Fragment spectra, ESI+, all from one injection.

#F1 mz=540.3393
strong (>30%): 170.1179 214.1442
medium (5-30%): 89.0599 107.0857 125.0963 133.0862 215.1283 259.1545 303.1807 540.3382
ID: Ion formula C25H50NO11+; adduct and structure open. Estimated probability 0.99. Retention 5.8 min.
Peak formulas, by exact mass: 89.0599 C4H9O2+; 107.0857 C8H11+; 125.0963 C8H13O+; 170.1179 C9H16NO2+; 214.1442 C11H20NO3+; 215.1283 C11H19O4+; 259.1545 C13H23O5+; 303.1807 C15H27O6+; 540.3382 C25H50NO11+ (precursor)

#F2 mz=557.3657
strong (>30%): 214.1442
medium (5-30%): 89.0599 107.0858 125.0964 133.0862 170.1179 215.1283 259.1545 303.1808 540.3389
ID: Ion formula C25H53N2O11+; adduct and structure open. This ion alone may not settle the call. Estimated probability 0.93. Retention 5.8 min.
Peak formulas, by exact mass: 89.0599 C4H9O2+; 107.0858 C8H11+; 125.0964 C8H13O+; 170.1179 C9H16NO2+; 214.1442 C11H20NO3+; 215.1283 C11H19O4+; 259.1545 C13H23O5+; 303.1808 C15H27O6+; 540.3389 C25H50NO11+ (NH3 lost)

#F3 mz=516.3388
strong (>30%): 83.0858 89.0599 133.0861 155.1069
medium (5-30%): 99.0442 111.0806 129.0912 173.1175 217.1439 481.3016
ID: C23H50NO11+; most likely C23H46O11 as [M+NH4]+. No structure assigned. Estimated probability 0.96. Retention 5.8 min.
Peak formulas, by exact mass: 83.0858 C6H11+; 89.0599 C4H9O2+; 99.0442 C5H7O2+; 111.0806 C7H11O+; 129.0912 C7H13O2+; 155.1069 C9H15O2+; 173.1175 C9H17O3+; 217.1439 C11H21O4+; 481.3016 C23H45O10+ (H2O + NH3 lost)

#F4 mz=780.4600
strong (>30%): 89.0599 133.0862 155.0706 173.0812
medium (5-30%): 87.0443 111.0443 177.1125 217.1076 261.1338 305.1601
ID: C34H70NO18+; most likely C34H66O18 as [M+NH4]+. No structure assigned. Estimated probability 0.91. Retention 5.8 min.
Peak formulas, by exact mass: 87.0443 C4H7O2+; 89.0599 C4H9O2+; 111.0443 C6H7O2+; 155.0706 C8H11O3+; 173.0812 C8H13O4+; 217.1076 C10H17O5+; 261.1338 C12H21O6+; 305.1601 C14H25O7+

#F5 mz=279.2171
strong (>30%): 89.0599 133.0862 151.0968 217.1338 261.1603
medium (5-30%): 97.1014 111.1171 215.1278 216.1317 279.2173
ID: C14H31O5+; most likely C14H30O5 as [M+H]+. No structure assigned. Estimated probability 0.99. Retention 5.8 min.
Candidates for C14H30O5 [M+H]+, with the chance of each: 8-[2-[2-(2-hydroxyethoxy)ethoxy]ethoxy]octan-1-ol, OCCCCCCCCOCCOCCOCCO, p=7%; 1-[2-[2-(2-hydroxyethoxy)ethoxy]ethoxy]octan-2-ol, CCCCCCC(O)COCCOCCOCCO, p=3%; none of these, p=90%
Peak formulas, by exact mass: 89.0599 C4H9O2+ (C10H22O3 lost); 97.1014 C7H13+ (C7H18O5 lost); 111.1171 C8H15+ (C6H16O5 lost); 151.0968 C6H15O4+ (C8H16O lost); 279.2173 C14H31O5+ (precursor)

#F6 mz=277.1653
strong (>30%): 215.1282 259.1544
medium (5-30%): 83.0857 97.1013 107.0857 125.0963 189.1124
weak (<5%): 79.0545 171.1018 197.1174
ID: C13H25O6+; most likely C13H24O6 as [M+H]+. No structure assigned. Estimated probability 1.00. Retention 5.8 min.
Candidates for C13H24O6 [M+H]+, with the chance of each: bis(2-hydroxyethyl) nonanedioate, O=C(CCCCCCCC(=O)OCCO)OCCO, p=48%; 9-[2-(2-hydroxyethoxy)ethoxy]-9-oxononanoic acid, O=C(O)CCCCCCCC(=O)OCCOCCO, p=10%; none of these, p=42%
Peak formulas, by exact mass: 83.0857 C6H11+ (C7H14O6 lost); 97.1013 C7H13+ (C6H12O6 lost); 107.0857 C8H11+ (C5H14O6 lost); 125.0963 C8H13O+ (C5H12O5 lost); 189.1124 C9H17O4+ (C4H8O2 lost); 215.1282 C11H19O4+ (C2H6O2 lost); 259.1544 C13H23O5+ (H2O lost)

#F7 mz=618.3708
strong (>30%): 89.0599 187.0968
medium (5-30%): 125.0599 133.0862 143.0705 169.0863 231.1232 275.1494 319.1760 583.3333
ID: C27H56NO14+; most likely C27H52O14 as [M+NH4]+. No structure assigned. Estimated probability 0.96. Retention 5.8 min.
Candidates for C27H52O14 [M+NH4]+, with the chance of each: O=C(O)CCCCCC(=O)OCCOCCOCCOCCOCCOCCOCCOCCOCCOCCO (in silico), p=16%; none of these, p=84%
Peak formulas, by exact mass: 89.0599 C4H9O2+; 125.0599 C7H9O2+; 143.0705 C7H11O3+; 169.0863 C9H13O3+; 187.0968 C9H15O4+; 231.1232 C11H19O5+; 275.1494 C13H23O6+; 319.1760 C15H27O7+; 583.3333 C27H51O13+ (H2O + NH3 lost)

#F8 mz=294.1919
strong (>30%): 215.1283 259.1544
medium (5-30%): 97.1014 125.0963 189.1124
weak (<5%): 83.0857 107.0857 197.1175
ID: C13H28NO6+; most likely C13H24O6 as [M+NH4]+. No structure assigned. Estimated probability 1.00. Retention 5.8 min.
Candidates for C13H24O6 [M+NH4]+, with the chance of each: bis(2-hydroxyethyl) nonanedioate, O=C(CCCCCCCC(=O)OCCO)OCCO, p=43%; 9-[2-(2-hydroxyethoxy)ethoxy]-9-oxononanoic acid, O=C(O)CCCCCCCC(=O)OCCOCCO, p=18%; bis(2-hydroxyethyl) 2,2-di(propan-2-yl)propanedioate, CC(C)C(C(=O)OCCO)(C(=O)OCCO)C(C)C, p=7%; none of these, p=32%
Peak formulas, by exact mass: 97.1014 C7H13+ (C6H15NO6 lost); 125.0963 C8H13O+ (C5H15NO5 lost); 189.1124 C9H17O4+ (C4H11NO2 lost); 215.1283 C11H19O4+ (C2H9NO2 lost); 259.1544 C13H23O5+ (H2O + NH3 lost)

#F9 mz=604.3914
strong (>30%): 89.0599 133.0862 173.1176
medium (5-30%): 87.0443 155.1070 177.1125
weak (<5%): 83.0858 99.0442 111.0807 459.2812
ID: C27H58NO13+; most likely C27H54O13 as [M+NH4]+. No structure assigned. Estimated probability 0.94. Retention 5.8 min.
Peak formulas, by exact mass: 83.0858 C6H11+; 87.0443 C4H7O2+; 89.0599 C4H9O2+; 99.0442 C5H7O2+; 155.1070 C9H15O2+; 173.1176 C9H17O3+

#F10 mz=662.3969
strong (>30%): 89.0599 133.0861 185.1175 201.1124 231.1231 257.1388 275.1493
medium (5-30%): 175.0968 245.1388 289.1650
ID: C29H60NO15+; most likely C29H56O15 as [M+NH4]+. No structure assigned. Estimated probability 0.99. Retention 5.8 min.
Peak formulas, by exact mass: 89.0599 C4H9O2+; 175.0968 C8H15O4+; 185.1175 C10H17O3+; 201.1124 C10H17O4+; 231.1231 C11H19O5+; 245.1388 C12H21O5+; 257.1388 C13H21O5+; 275.1493 C13H23O6+; 289.1650 C14H25O6+

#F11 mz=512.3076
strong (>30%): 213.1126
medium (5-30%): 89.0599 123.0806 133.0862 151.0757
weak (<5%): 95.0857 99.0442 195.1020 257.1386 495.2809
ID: C23H46NO11+; most likely C23H42O11 as [M+NH4]+. No structure assigned. Estimated probability 0.97. Retention 5.9 min.
Peak formulas, by exact mass: 89.0599 C4H9O2+; 123.0806 C8H11O+; 151.0757 C9H11O2+; 195.1020 C11H15O3+; 213.1126 C11H17O4+

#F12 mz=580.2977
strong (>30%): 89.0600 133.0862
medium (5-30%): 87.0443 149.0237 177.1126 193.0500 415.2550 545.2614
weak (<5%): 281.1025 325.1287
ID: C26H46NO13+; most likely C26H42O13 as [M+NH4]+. No structure assigned. Estimated probability 0.98. Retention 5.9 min.
Candidates for C26H42O13 [M+NH4]+, with the chance of each: O=C(O)c1ccccc1C(=O)OCCOCCOCCOCCOCCOCCOCCOCCOCCO (in silico), p=16%; none of these, p=84%
Peak formulas, by exact mass: 87.0443 C4H7O2+; 89.0600 C4H9O2+; 149.0237 C8H5O3+; 193.0500 C10H9O4+; 281.1025 C14H17O6+; 415.2550 C18H39O10+ (C8H7NO3 lost); 545.2614 C26H41O12+ (H2O + NH3 lost)

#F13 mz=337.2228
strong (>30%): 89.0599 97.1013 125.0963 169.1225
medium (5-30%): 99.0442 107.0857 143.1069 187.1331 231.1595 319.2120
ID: Ion formula C16H33O7+; adduct and structure open. Estimated probability 1.00. Retention 5.9 min.
Peak formulas, by exact mass: 89.0599 C4H9O2+; 97.1013 C7H13+; 99.0442 C5H7O2+; 107.0857 C8H11+; 125.0963 C8H13O+; 143.1069 C8H15O2+ (C8H18O5 lost); 169.1225 C10H17O2+ (C6H16O5 lost); 187.1331 C10H19O3+ (C6H14O4 lost); 231.1595 C12H23O4+ (C4H10O3 lost); 319.2120 C16H31O6+ (H2O lost)

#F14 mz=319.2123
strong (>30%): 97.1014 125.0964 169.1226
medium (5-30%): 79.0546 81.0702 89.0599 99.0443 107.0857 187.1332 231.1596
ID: Ion formula C16H31O6+; adduct and structure open. Estimated probability 0.97. Retention 5.9 min.
Peak formulas, by exact mass: 79.0546 C6H7+; 81.0702 C6H9+; 89.0599 C4H9O2+; 97.1014 C7H13+; 99.0443 C5H7O2+; 107.0857 C8H11+; 125.0964 C8H13O+ (C8H18O5 lost); 169.1226 C10H17O2+ (C6H14O4 lost); 187.1332 C10H19O3+ (C6H12O3 lost); 231.1596 C12H23O4+ (C4H8O2 lost)

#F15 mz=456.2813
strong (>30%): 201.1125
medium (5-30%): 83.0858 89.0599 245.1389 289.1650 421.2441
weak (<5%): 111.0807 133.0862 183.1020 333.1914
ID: C20H42NO10+; most likely C20H38O10 as [M+NH4]+. No structure assigned. Estimated probability 0.99. Retention 5.9 min.
Candidates for C20H38O10 [M+NH4]+, with the chance of each: O=C(O)CCCCCCC(=O)OCCOCCOCCOCCOCCOCCO (in silico), p=18%; none of these, p=82%
Peak formulas, by exact mass: 83.0858 C6H11+; 89.0599 C4H9O2+; 183.1020 C10H15O3+; 201.1125 C10H17O4+; 245.1389 C12H21O5+; 421.2441 C20H37O9+ (H2O + NH3 lost)

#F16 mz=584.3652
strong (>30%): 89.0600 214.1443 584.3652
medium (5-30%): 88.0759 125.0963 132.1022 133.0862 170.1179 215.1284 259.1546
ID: C27H54NO12+; most likely C27H53NO12 as [M+H]+. No structure assigned. Estimated probability 0.97. Retention 5.9 min.
Peak formulas, by exact mass: 88.0759 C4H10NO+; 89.0600 C4H9O2+; 125.0963 C8H13O+; 132.1022 C6H14NO2+; 170.1179 C9H16NO2+; 214.1443 C11H20NO3+; 215.1284 C11H19O4+; 259.1546 C13H23O5+; 584.3652 C27H54NO12+ (precursor)

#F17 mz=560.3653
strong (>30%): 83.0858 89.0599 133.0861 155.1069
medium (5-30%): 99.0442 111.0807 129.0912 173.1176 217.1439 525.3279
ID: C25H54NO12+; most likely C25H50O12 as [M+NH4]+. No structure assigned. Estimated probability 0.97. Retention 5.9 min.
Peak formulas, by exact mass: 83.0858 C6H11+; 89.0599 C4H9O2+; 99.0442 C5H7O2+; 111.0807 C7H11O+; 129.0912 C7H13O2+; 155.1069 C9H15O2+; 173.1176 C9H17O3+; 217.1439 C11H21O4+; 525.3279 C25H49O11+ (H2O + NH3 lost)

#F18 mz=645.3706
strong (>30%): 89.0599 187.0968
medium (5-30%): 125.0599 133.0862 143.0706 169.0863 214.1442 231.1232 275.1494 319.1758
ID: Ion formula C29H57O15+; adduct and structure open. This ion alone may not settle the call. Estimated probability 0.93. Retention 5.9 min.
Peak formulas, by exact mass: 89.0599 C4H9O2+; 125.0599 C7H9O2+; 143.0706 C7H11O3+; 169.0863 C9H13O3+; 187.0968 C9H15O4+; 231.1232 C11H19O5+; 275.1494 C13H23O6+; 319.1758 C15H27O7+

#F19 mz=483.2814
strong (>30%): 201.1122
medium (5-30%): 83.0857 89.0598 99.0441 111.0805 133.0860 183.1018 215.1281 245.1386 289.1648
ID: C22H43O11+; most likely C22H42O11 as [M+H]+. No structure assigned. Estimated probability 0.93. Retention 5.9 min.
Peak formulas, by exact mass: 83.0857 C6H11+; 89.0598 C4H9O2+; 99.0441 C5H7O2+; 111.0805 C7H11O+; 183.1018 C10H15O3+; 201.1122 C10H17O4+; 215.1281 C11H19O4+; 245.1386 C12H21O5+; 289.1648 C14H25O6+ (C8H18O5 lost)

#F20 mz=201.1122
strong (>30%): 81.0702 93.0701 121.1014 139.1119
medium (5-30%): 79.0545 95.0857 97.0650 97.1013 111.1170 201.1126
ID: Ion formula C10H17O4+; adduct and structure open. Estimated probability 0.99. Co-elutes with F19, which gives this ion as a fragment: possibly formed in the source. Retention 6.0 min.
Peak formulas, by exact mass: 79.0545 C6H7+ (C4H10O4 lost); 81.0702 C6H9+ (C4H8O4 lost); 93.0701 C7H9+ (C3H8O4 lost); 95.0857 C7H11+ (C3H6O4 lost); 97.0650 C6H9O+ (C4H8O3 lost); 97.1013 C7H13+ (C3H4O4 lost); 111.1170 C8H15+ (C2H2O4 lost); 121.1014 C9H13+ (CH4O4 lost); 139.1119 C9H15O+ (CH2O3 lost); 201.1126 C10H17O4+ (precursor)

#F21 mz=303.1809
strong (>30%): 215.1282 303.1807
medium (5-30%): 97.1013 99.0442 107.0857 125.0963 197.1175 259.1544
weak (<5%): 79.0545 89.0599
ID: C15H27O6+; most likely C15H26O6 as [M+H]+. No structure assigned. Estimated probability 0.91. Retention 6.0 min.
Candidates for C15H26O6 [M+H]+, with the chance of each: O=C1CCCCCCCC(=O)OCCOCCOCCO1 (in silico), p=17%; none of these, p=83%
Peak formulas, by exact mass: 79.0545 C6H7+; 89.0599 C4H9O2+; 97.1013 C7H13+; 99.0442 C5H7O2+; 107.0857 C8H11+ (C7H16O6 lost); 125.0963 C8H13O+ (C7H14O5 lost); 197.1175 C11H17O3+ (C4H10O3 lost); 215.1282 C11H19O4+ (C4H8O2 lost); 259.1544 C13H23O5+ (C2H4O lost); 303.1807 C15H27O6+ (precursor)

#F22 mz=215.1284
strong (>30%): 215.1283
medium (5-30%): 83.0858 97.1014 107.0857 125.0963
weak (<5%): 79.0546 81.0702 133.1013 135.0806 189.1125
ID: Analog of Azelaic acid (O=C(O)CCCCCCCC(=O)O); mass difference +26.0157, +C2H2. Formula C11H18O4, [M+H]+. Probably C2H2 more (two carbons and a double bond); the site is not known. Treat the relationship as a lead only. Possibly an in-source product of F19. Retention 6.0 min.
Peak formulas, by exact mass: 79.0546 C6H7+ (C5H12O4 lost); 81.0702 C6H9+ (C5H10O4 lost); 83.0858 C6H11+ (C5H8O4 lost); 97.1014 C7H13+ (C4H6O4 lost); 107.0857 C8H11+ (C3H8O4 lost); 125.0963 C8H13O+ (C3H6O3 lost); 135.0806 C9H11O+ (C2H8O3 lost); 189.1125 C9H17O4+ (C2H2 lost); 215.1283 C11H19O4+ (precursor)

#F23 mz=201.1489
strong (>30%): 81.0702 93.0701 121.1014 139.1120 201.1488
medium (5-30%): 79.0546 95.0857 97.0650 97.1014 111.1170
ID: Level 3: related to the [M+H-H2O]+ ion of Sebacic acid, O=C(O)CCCCCCCCC(=O)O, with +CH4 (+16.0313 Da). That gives C11H21O3+. The link is tentative. Retention 6.0 min.
Peak formulas, by exact mass: 79.0546 C6H7+ (C5H14O3 lost); 81.0702 C6H9+ (C5H12O3 lost); 93.0701 C7H9+ (C4H12O3 lost); 95.0857 C7H11+ (C4H10O3 lost); 97.0650 C6H9O+ (C5H12O2 lost); 97.1014 C7H13+ (C4H8O3 lost); 111.1170 C8H15+ (C3H6O3 lost); 121.1014 C9H13+ (C2H8O3 lost); 139.1120 C9H15O+ (C2H6O2 lost); 201.1488 C11H21O3+ (precursor)

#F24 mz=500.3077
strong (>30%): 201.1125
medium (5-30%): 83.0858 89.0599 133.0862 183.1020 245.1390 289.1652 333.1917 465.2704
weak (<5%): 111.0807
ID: C22H46NO11+; most likely C22H42O11 as [M+NH4]+. No structure assigned. Estimated probability 0.97. Retention 6.0 min.
Peak formulas, by exact mass: 83.0858 C6H11+; 89.0599 C4H9O2+; 183.1020 C10H15O3+; 201.1125 C10H17O4+; 245.1390 C12H21O5+; 465.2704 C22H41O10+ (H2O + NH3 lost)

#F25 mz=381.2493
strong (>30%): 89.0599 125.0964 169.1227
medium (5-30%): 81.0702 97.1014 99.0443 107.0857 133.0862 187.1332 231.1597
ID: C18H37O8+; most likely C18H36O8 as [M+H]+. No structure assigned. Class: Fatty Acyls. Estimated probability 0.98. Retention 6.0 min.
Peak formulas, by exact mass: 81.0702 C6H9+; 89.0599 C4H9O2+; 97.1014 C7H13+; 99.0443 C5H7O2+; 107.0857 C8H11+; 125.0964 C8H13O+; 169.1227 C10H17O2+; 187.1332 C10H19O3+ (C8H18O5 lost); 231.1597 C12H23O4+ (C6H14O4 lost)

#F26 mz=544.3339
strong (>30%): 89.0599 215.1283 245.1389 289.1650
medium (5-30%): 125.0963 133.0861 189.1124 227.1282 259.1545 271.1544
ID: C24H50NO12+; most likely C24H46O12 as [M+NH4]+. No structure assigned. Estimated probability 0.99. Retention 6.0 min.
Candidates for C24H46O12 [M+NH4]+, with the chance of each: O=C(CCCCCCCC(=O)OCC(O)CO)OCCOCCOCCOCCOCCOCCO (in silico), p=12%; none of these, p=88%
Peak formulas, by exact mass: 89.0599 C4H9O2+; 125.0963 C8H13O+; 189.1124 C9H17O4+; 215.1283 C11H19O4+; 227.1282 C12H19O4+; 245.1389 C12H21O5+; 259.1545 C13H23O5+; 271.1544 C14H23O5+; 289.1650 C14H25O6+

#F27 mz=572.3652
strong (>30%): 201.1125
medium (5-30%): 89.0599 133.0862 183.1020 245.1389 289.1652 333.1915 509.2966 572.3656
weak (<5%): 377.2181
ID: C26H54NO12+; most likely C26H50O12 as [M+NH4]+. No structure assigned. Estimated probability 0.93. Retention 6.1 min.
Peak formulas, by exact mass: 89.0599 C4H9O2+; 183.1020 C10H15O3+; 201.1125 C10H17O4+; 245.1389 C12H21O5+; 289.1652 C14H25O6+; 509.2966 C24H45O11+ (C2H9NO lost); 572.3656 C26H54NO12+ (precursor)

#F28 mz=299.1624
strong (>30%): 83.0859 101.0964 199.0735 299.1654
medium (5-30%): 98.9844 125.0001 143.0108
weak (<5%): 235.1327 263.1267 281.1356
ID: C12H27O6P, [M+H]+: Bis(2-butoxyethyl) hydrogen phosphate or an isomer (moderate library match). CCCCOCCOP(=O)(O)OCCOCCCC. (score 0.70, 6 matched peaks). Retention 6.1 min.
Peak formulas, by exact mass: 83.0859 C6H11+; 98.9844 H4O4P+; 101.0964 C6H13O+ (C6H15O5P lost); 143.0108 C2H8O5P+ (C10H20O lost); 199.0735 C6H16O5P+ (C6H12O lost); 299.1654 C12H28O6P+ (precursor)

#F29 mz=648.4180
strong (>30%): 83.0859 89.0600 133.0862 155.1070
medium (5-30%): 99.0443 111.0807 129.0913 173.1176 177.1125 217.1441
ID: C29H62NO14+; most likely C29H58O14 as [M+NH4]+. No structure assigned. Estimated probability 0.98. Retention 6.1 min.
Peak formulas, by exact mass: 83.0859 C6H11+; 89.0600 C4H9O2+; 99.0443 C5H7O2+; 111.0807 C7H11O+; 129.0913 C7H13O2+; 155.1070 C9H15O2+; 173.1176 C9H17O3+; 217.1441 C11H21O4+

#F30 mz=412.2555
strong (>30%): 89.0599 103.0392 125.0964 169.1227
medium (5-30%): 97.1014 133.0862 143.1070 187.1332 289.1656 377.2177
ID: C18H38NO9+; most likely C18H34O9 as [M+NH4]+. No structure assigned. Class: Carboxylic acids and derivatives. Estimated probability 0.95. Retention 6.2 min.
Peak formulas, by exact mass: 89.0599 C4H9O2+; 97.1014 C7H13+; 103.0392 C4H7O3+; 125.0964 C8H13O+; 143.1070 C8H15O2+; 169.1227 C10H17O2+; 187.1332 C10H19O3+; 377.2177 C18H33O8+ (H2O + NH3 lost)

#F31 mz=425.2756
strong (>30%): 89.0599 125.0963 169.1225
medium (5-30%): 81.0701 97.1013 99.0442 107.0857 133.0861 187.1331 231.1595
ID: C20H41O9+; most likely C20H40O9 as [M+H]+. No structure assigned. Class: Fatty Acyls. Estimated probability 1.00. Retention 6.2 min.
Peak formulas, by exact mass: 81.0701 C6H9+; 89.0599 C4H9O2+; 97.1013 C7H13+; 99.0442 C5H7O2+; 107.0857 C8H11+; 125.0963 C8H13O+; 169.1225 C10H17O2+; 187.1331 C10H19O3+; 231.1595 C12H23O4+ (C8H18O5 lost)

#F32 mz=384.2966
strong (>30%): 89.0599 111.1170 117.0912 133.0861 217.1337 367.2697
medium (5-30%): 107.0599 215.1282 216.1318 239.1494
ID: C18H42NO7+; most likely C18H38O7 as [M+NH4]+. No structure assigned. Estimated probability 0.97. Retention 6.2 min.
Candidates for C18H38O7 [M+NH4]+, with the chance of each: OCCCCCCCCOCCOCCOCCOCCOCCO, p=14%; CCCCCCC(O)COCCOCCOCCOCCOCCO, p=8%; none of these, p=78%
Peak formulas, by exact mass: 89.0599 C4H9O2+; 111.1170 C8H15+; 117.0912 C6H13O2+; 239.1494 C10H23O6+ (C8H19NO lost); 367.2697 C18H39O7+ (NH3 lost)

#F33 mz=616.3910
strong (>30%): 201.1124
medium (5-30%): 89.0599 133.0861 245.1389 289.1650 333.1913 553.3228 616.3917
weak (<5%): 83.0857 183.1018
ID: C28H58NO13+; most likely C28H54O13 as [M+NH4]+. No structure assigned. Estimated probability 0.96. Retention 6.2 min.
Peak formulas, by exact mass: 83.0857 C6H11+; 89.0599 C4H9O2+; 183.1018 C10H15O3+; 201.1124 C10H17O4+; 245.1389 C12H21O5+; 289.1650 C14H25O6+; 333.1913 C16H29O7+; 553.3228 C26H49O12+ (C2H9NO lost); 616.3917 C28H58NO13+ (precursor)

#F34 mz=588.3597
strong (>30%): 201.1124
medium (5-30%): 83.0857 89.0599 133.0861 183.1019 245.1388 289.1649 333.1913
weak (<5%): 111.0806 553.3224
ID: C26H54NO13+; most likely C26H50O13 as [M+NH4]+. No structure assigned. Class: Fatty Acyls. Estimated probability 0.99. Retention 6.2 min.
Candidates for C26H50O13 [M+NH4]+, with the chance of each: O=C(CCCCCCC(=O)OCCOCCOCCOCCOCCO)OCCOCCOCCOCCO (in silico), p=19%; none of these, p=81%
Peak formulas, by exact mass: 83.0857 C6H11+; 89.0599 C4H9O2+; 183.1019 C10H15O3+; 201.1124 C10H17O4+; 245.1388 C12H21O5+; 289.1649 C14H25O6+; 553.3224 C26H49O12+ (H2O + NH3 lost)

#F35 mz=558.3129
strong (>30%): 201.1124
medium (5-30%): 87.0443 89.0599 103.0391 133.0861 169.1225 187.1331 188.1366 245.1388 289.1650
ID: C24H48NO13+; most likely C24H44O13 as [M+NH4]+. No structure assigned. Estimated probability 0.90. Retention 6.2 min.
Candidates for C24H44O13 [M+NH4]+, with the chance of each: O=C(O)CCCCCCC(=O)OCCOCCOCCOCCOCCOCCOCCOCC(=O)O (in silico), p=14%; none of these, p=86%
Peak formulas, by exact mass: 87.0443 C4H7O2+; 89.0599 C4H9O2+; 103.0391 C4H7O3+; 169.1225 C10H17O2+; 187.1331 C10H19O3+; 201.1124 C10H17O4+; 245.1388 C12H21O5+; 289.1650 C14H25O6+

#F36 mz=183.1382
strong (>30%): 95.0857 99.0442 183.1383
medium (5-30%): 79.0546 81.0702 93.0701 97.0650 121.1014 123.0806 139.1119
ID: Ion formula C11H19O2+; adduct and structure open. Estimated probability 0.99. Retention 6.3 min.
Peak formulas, by exact mass: 79.0546 C6H7+ (C5H12O2 lost); 81.0702 C6H9+ (C5H10O2 lost); 93.0701 C7H9+ (C4H10O2 lost); 95.0857 C7H11+ (C4H8O2 lost); 97.0650 C6H9O+ (C5H10O lost); 99.0442 C5H7O2+ (C6H12 lost); 121.1014 C9H13+ (C2H6O2 lost); 123.0806 C8H11O+ (C3H8O lost); 139.1119 C9H15O+ (C2H4O lost); 183.1383 C11H19O2+ (precursor)

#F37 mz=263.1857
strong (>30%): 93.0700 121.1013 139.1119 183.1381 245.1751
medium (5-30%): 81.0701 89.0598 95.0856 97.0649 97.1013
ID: C13H27O5+; most likely C13H26O5 as [M+H]+. No structure assigned. Estimated probability 1.00. Retention 6.3 min.
Candidates for C13H26O5 [M+H]+, with the chance of each: O=C(CCCCCCCCO)OCCOCCO (in silico), p=13%; none of these, p=87%
Peak formulas, by exact mass: 81.0701 C6H9+ (C7H18O5 lost); 89.0598 C4H9O2+ (C9H18O3 lost); 93.0700 C7H9+ (C6H18O5 lost); 95.0856 C7H11+ (C6H16O5 lost); 97.0649 C6H9O+ (C7H18O4 lost); 97.1013 C7H13+ (C6H14O5 lost); 121.1013 C9H13+ (C4H14O5 lost); 139.1119 C9H15O+ (C4H12O4 lost); 183.1381 C11H19O2+ (C2H8O3 lost); 245.1751 C13H25O4+ (H2O lost)

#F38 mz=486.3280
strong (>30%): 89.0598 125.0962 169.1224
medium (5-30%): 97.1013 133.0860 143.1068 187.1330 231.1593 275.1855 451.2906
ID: C22H48NO10+; most likely C22H44O10 as [M+NH4]+. No structure assigned. Estimated probability 0.99. Retention 6.3 min.
Peak formulas, by exact mass: 89.0598 C4H9O2+; 97.1013 C7H13+; 125.0962 C8H13O+; 143.1068 C8H15O2+; 169.1224 C10H17O2+; 187.1330 C10H19O3+; 231.1593 C12H23O4+; 451.2906 C22H43O9+ (H2O + NH3 lost)

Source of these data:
Source given for the study: environmental samples
MS platform: Q Exactive
Run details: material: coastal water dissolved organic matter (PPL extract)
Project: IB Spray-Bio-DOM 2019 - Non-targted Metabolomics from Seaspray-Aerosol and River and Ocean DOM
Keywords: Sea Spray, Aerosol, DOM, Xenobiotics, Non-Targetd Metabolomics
